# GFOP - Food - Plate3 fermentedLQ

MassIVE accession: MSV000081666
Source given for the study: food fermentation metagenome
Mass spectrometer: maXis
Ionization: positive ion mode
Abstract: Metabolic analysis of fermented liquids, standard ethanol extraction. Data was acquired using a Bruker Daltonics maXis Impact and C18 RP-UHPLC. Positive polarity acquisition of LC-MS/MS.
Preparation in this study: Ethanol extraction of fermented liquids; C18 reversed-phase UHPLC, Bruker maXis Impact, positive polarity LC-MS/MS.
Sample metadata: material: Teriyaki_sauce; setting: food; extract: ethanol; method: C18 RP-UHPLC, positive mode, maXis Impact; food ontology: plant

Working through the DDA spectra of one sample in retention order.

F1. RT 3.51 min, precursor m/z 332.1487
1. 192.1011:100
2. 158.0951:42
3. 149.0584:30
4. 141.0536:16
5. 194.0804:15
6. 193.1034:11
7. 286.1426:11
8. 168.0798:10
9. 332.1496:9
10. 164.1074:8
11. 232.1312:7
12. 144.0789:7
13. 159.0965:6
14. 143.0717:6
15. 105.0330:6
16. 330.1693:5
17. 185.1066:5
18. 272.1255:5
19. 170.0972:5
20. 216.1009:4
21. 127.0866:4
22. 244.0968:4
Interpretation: Likely formula C18H21NO5 ([M+H]+, ion C18H22NO5+).

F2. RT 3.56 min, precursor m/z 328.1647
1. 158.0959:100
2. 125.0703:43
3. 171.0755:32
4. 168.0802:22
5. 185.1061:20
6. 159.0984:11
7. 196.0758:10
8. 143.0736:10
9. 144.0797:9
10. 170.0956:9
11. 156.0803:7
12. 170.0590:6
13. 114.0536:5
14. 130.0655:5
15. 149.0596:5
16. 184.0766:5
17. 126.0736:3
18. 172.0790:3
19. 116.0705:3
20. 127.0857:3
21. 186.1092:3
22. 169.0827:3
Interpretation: Likely formula C18H21N3O3 ([M+H]+, ion C18H22N3O3+).
Structure candidates for C18H21N3O3 [M+H]+, most likely first: CC1NC(C(=O)N2CCCC2C(=O)O)Cc2c1[nH]c1ccccc21 (in silico), p=17% | something else, p=83%

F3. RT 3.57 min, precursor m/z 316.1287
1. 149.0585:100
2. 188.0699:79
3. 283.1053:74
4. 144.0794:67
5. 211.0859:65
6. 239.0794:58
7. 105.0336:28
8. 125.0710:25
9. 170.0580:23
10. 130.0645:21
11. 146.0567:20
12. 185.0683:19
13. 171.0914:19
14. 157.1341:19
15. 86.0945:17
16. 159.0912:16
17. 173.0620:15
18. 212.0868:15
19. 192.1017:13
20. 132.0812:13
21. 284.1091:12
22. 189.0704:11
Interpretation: C16H18N3O4+ fits the precursor and fragments; [M+H]+ of C16H17N3O4. Structure not assigned.
